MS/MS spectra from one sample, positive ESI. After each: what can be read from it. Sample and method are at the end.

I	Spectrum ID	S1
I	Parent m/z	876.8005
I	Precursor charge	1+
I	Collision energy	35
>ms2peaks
577.5173 10000 [C37H69O4+]
603.5333 6567 [C39H71O4+]
133.0858 1946
177.1119 1562
498.1349 1127
366.7290 1111
852.3184 1099
859.6295 1099
228.0169 942
260.9553 931
366.7594 921
224.8368 895
201.8901 892
117.0909 876 [C6H13O2+]
163.1473 748 [C12H19+]
120.1456 731
107.8863 633
98.0019 518
94.0615 471
$$$$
[M+NH4]+ of TG 52:2, C55H102O6 (rule-based lipid annotation). Retention time: 16 s.

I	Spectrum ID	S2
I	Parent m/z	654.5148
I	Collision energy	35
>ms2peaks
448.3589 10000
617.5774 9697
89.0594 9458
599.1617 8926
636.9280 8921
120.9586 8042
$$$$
Unknown. Retention time: 18 s.

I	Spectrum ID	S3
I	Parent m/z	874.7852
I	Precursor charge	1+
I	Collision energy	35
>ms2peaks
575.5035 10000 [C37H67O4+]
577.5193 3848 [C37H69O4+]
601.5190 3704 [C39H69O4+]
603.5325 2238 [C39H71O4+]
683.2754 845
502.6651 737
792.7474 723
170.0255 692
426.8003 681
408.1242 668
272.7598 643
199.7829 595
181.9833 548
143.1791 548 [C10H23+]
146.8600 522
134.8646 475
121.0409 399
$$$$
Lipid: TG 52:3 (C55H100O6, [M+NH4]+). Sum composition; the individual chains are not resolved. Retention time: 35 s.

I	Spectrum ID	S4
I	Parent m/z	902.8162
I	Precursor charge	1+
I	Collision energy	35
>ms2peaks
603.5347 10000 [C39H71O4+]
133.0858 1842
603.4828 1344 [C37H65NO5+•]
543.2586 1217
329.4063 1182
687.4546 1168
267.8172 978
430.7321 976
603.4658 975
177.1111 928
151.1933 919
208.7934 870
121.9605 756
144.9107 749
$$$$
Best ion formula, uncertain: C57H108NO6+. Retention time: 40 s.

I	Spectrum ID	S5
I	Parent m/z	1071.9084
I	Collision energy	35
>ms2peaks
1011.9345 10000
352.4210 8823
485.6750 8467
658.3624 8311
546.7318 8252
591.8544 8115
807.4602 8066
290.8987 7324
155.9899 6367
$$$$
Unknown. Retention time: 43 s.

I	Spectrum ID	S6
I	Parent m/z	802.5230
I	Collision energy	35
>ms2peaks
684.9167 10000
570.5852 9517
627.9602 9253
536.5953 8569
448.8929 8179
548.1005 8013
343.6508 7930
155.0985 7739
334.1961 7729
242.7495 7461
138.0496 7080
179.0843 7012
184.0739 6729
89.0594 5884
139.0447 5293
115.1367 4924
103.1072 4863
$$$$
Unknown. Retention time: 44 s.

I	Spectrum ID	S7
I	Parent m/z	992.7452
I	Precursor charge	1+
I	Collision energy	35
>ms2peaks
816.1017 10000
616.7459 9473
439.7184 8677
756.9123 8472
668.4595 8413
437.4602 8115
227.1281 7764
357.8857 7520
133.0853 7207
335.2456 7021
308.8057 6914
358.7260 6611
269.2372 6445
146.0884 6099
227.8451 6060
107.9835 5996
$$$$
Unassigned. Retention time: 44 s.

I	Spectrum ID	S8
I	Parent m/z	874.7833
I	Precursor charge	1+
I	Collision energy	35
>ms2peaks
575.5027 10000 [C37H67O4+]
577.5177 4224 [C37H69O4+]
603.5331 4116 [C39H71O4+]
259.9440 2739
806.3012 2305
368.7705 2286
402.7858 2141
160.9679 1892
135.0723 1763
171.8943 1763
185.0987 1755
123.0050 1754
94.0036 1057
$$$$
Level 3: TG 52:3 | C55H100O6 | [M+NH4]+. Retention time: 57 s.

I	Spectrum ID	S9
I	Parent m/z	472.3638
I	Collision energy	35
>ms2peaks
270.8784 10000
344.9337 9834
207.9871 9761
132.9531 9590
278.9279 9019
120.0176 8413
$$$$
Unassigned. Retention time: 60 s.

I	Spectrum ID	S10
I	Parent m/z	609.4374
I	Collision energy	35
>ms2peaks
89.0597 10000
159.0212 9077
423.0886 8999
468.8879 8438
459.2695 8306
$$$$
Unknown. Retention time: 64 s.

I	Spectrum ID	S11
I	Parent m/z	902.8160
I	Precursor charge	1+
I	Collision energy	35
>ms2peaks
603.5341 10000 [C39H71O4+]
724.2516 1593
636.7968 1411
315.6616 1370
452.4991 1259
155.0223 1126
177.9541 1110
111.0497 1003
157.9524 947
97.8664 792
110.0977 752
$$$$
Lipid: TG 54:3 (C57H104O6, [M+NH4]+). Only the total of carbons and double bonds is known. Retention time: 68 s.

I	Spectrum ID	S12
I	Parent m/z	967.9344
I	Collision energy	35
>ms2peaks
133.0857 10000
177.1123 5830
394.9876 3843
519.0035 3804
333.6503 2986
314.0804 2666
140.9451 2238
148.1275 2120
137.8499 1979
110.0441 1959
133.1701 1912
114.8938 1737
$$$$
No confident match or formula. Retention time: 84 s.

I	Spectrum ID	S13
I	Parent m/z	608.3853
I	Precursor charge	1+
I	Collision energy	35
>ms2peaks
89.0595 10000 [C4H9O2+ (*CCOCCO)]
133.0858 9824
591.3583 4155 [C26H55O14+ loss of NH3]
177.1120 3428 [C8H17O4+ (*CCOCCOCCOCCO)]
155.0814 2634
127.0864 2007
129.1022 1757
87.0439 1664 [C4H7O2+]
169.1335 1444
226.1185 1268
131.0701 1188 [C6H11O3+]
183.0762 969
221.1384 967 [C10H21O5+ (*CCOCCOCCOCCOCCO)]
185.1283 919
171.0763 824
86.0599 729
240.1712 728
337.2243 722
547.3304 652 [C24H51O13+ (*OCCOCCOCCOCCOCCOCCOCCOCCOCCOCCOCCOCCO)]
254.1498 615
245.9097 607
574.2469 566
173.9551 536
267.0615 509
$$$$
HO-PEG13-OH, OCCOCCOCCOCCOCCOCCOCCOCCOCCOCCOCCOCCOCCO; C26H54O14, [M+NH4]+. No standard was run. (p = 0.90). Retention time: 98 s.
Chance of each structure for C26H54O14 [M+NH4]+: HO-PEG13-OH, OCCOCCOCCOCCOCCOCCOCCOCCOCCOCCOCCOCCOCCO 90%; not listed 10%

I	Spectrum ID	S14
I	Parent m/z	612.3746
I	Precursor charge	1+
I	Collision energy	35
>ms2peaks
105.0697 10000 [C8H9+]
89.0595 7573 [C4H9O2+]
133.0858 7334
121.0646 6377 [C8H9O+]
269.1536 3118 [C18H21O2+]
595.3472 2529 [C32H51O10+ loss of NH3]
86.0962 1805
177.1120 1746 [C8H17O4+]
491.2848 1615 [C24H43O10+ loss of C8H11N]
612.3730 1383 [C32H54NO10+ (precursor)]
147.0801 1232 [C10H11O+]
87.0439 1199 [C4H7O2+]
165.0908 1104 [C10H13O2+]
221.1378 1075 [C10H21O5+]
131.0854 920 [C10H11+]
313.1802 916 [C20H25O3+]
131.0702 876 [C6H11O3+]
223.1112 759 [C16H15O+]
209.1172 696 [C12H17O3+]
225.1272 647 [C16H17O+]
86.0598 639
129.1020 608
309.1906 533 [C14H29O7+]
119.0489 520 [C8H7O+]
175.0962 488 [C8H15O4+]
199.1256 470
507.2996 463
595.4734 439
$$$$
Ion formula C32H54NO10+; adduct and structure open. (p = 0.90). Retention time: 110 s.

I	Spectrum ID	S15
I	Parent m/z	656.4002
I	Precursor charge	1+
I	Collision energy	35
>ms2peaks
105.0697 10000 [C8H9+]
89.0596 7734 [C4H9O2+]
121.0646 7227 [C8H9O+]
133.0858 5879
639.3745 3406 [C34H55O11+ loss of NH3]
269.1534 3132 [C18H21O2+]
177.1120 2410 [C8H17O4+]
147.0803 1818 [C10H11O+]
656.4003 1732 [C34H58NO11+ (precursor)]
86.0962 1699
87.0439 1418 [C4H7O2+]
131.0853 1156 [C10H11+]
535.3111 1143 [C26H47O11+ loss of C8H11N]
225.1274 1092 [C16H17O+]
165.0911 1004 [C10H13O2+]
313.1796 857 [C20H25O3+]
119.0490 833 [C8H7O+]
621.4236 784
175.0961 714 [C8H15O4+]
221.1382 675 [C10H21O5+]
149.0961 666 [C10H13O+]
131.0701 567 [C6H11O3+]
223.1118 529 [C16H15O+]
639.4304 455
95.0489 438 [C6H7O+]
295.1684 412 [C20H23O2+]
639.4996 393
265.1643 390
$$$$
Ion formula C34H58NO11+; adduct and structure open. (p = 0.98). Retention time: 111 s.

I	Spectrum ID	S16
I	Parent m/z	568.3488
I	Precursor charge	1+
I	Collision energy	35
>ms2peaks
89.0596 10000 [C4H9O2+]
105.0697 7681 [C8H9+]
133.0858 6602
121.0647 5732 [C8H9O+]
551.3216 3594 [C30H47O9+ loss of NH3]
177.1122 3022 [C8H17O4+]
447.2599 2275 [C22H39O9+ loss of C8H11N]
269.1536 1996 [C18H21O2+]
147.0803 1786 [C10H11O+]
127.0868 1003
312.2417 993
85.1014 978 [C6H13+]
568.3542 969
232.9390 955
557.6094 922
73.0283 887 [C3H5O2+]
563.7202 851
163.1482 846 [C12H19+]
343.3716 826
315.1804 811 [C16H27O6+]
173.9683 799
164.1875 797
181.0118 719
$$$$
Likely formula C30H46O9 ([M+NH4]+, ion C30H50NO9+). (p = 0.91). Retention time: 113 s.
Chance of each structure for C30H46O9 [M+NH4]+: CC(c1ccccc1)c1ccc(OCCOCCOCCOCCOCCOCCOCCOCCO)cc1 (in silico) 17%; not listed 83%

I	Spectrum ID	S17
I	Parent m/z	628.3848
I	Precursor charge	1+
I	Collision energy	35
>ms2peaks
105.0697 10000 [C8H9+]
89.0595 5503
507.2952 4868 [C28H43O8+ loss of C8H11N]
133.0857 4622
225.1271 2646 [C16H17O+]
121.0646 2336 [C8H9O+]
403.2329 2151 [C20H35O8+]
177.1120 1593
611.3584 1238 [C36H51O8+ loss of NH3]
147.0803 1168 [C10H11O+]
87.0440 1080 [C4H7O2+]
373.2171 1078
241.2159 1014 [C15H29O2+]
269.1537 1000 [C18H21O2+]
415.2537 925
103.0388 742 [C4H7O3+]
165.0909 726 [C10H13O2+]
131.0854 570 [C10H11+]
313.1804 565 [C20H25O3+]
221.1375 436
149.0956 373
191.0914 361
463.2668 291
429.2343 282
283.1759 267
95.0488 258
239.1498 245
85.1009 244
$$$$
Best ion formula, uncertain: C36H54NO8+. (p = 0.78). Retention time: 123 s.

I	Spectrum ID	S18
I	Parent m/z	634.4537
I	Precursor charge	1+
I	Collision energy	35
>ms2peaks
89.0596 10000 [C4H9O2+]
133.0858 8091
617.4258 7778 [C33H61O10+ loss of NH3]
291.2318 6606 [C19H31O2+]
634.4532 5825 [C33H64NO10+ (precursor)]
247.2055 4980 [C17H27O+]
121.0647 3005 [C8H9O+]
177.1120 2986 [C8H17O4+]
335.2580 2444 [C21H35O3+]
147.0803 2344 [C10H11O+]
491.2856 1935 [C24H43O10+ loss of C9H21N]
87.0439 1821 [C4H7O2+]
165.0910 1766 [C10H13O2+]
131.0700 1539 [C6H11O3+]
85.1011 1503 [C6H13+]
149.0960 1205 [C10H13O+]
273.2218 998 [C19H29O+]
175.0964 872 [C8H15O4+]
135.0804 839 [C9H11O+]
209.1171 811 [C12H17O3+]
573.4018 721
221.1388 580 [C10H21O5+]
211.1325 541 [C12H19O3+]
529.3730 522
309.1916 500
93.0696 497 [C7H9+]
191.1063 490 [C12H15O2+]
163.1117 485 [C11H15O+]
$$$$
C33H60O10, [M+NH4]+: Nonoxynol-9 or an isomer (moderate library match). CCCCCCCCCc1ccc(OCCOCCOCCOCCOCCOCCOCCOCCOCCO)cc1. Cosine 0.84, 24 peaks. Retention time: 130 s.

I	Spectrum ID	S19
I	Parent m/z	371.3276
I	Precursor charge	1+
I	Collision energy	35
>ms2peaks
268.2635 10000 [C17H34NO+ loss of C4H9NO2]
71.0854 287
111.0440 266
95.0851 245
91.0572 240
$$$$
Ion formula C21H43N2O3+; adduct and structure open. (p = 1.00). Retention time: 132 s.

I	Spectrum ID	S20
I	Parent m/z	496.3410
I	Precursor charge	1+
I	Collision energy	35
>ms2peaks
184.0733 10000 [C5H15NO4P+]
104.1069 5884 [C5H14NO+]
496.3403 5732 [C24H51NO7P+ (precursor)]
86.0964 1469 [C5H12N+]
478.3300 1215 [C24H49NO6P+ loss of H2O]
283.1752 1013
124.9997 840 [C2H6O4P+]
89.0596 818
133.0859 696
103.0389 491 [C4H7O3+]
241.2162 343
177.1122 301
313.2739 299
479.3582 210
71.0855 202
$$$$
Lipid: LPC 16:0 (C24H50NO7P, [M+H]+). Retention time: 145 s.

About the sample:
Organism or sample type: Homo sapiens
Instrument: Obitrap ID-X Tribrid
Decomposition stage: Skeletonised
Clinical group: deceased body donor
Time: 834 days post-mortem
Material: tibial bone
Method: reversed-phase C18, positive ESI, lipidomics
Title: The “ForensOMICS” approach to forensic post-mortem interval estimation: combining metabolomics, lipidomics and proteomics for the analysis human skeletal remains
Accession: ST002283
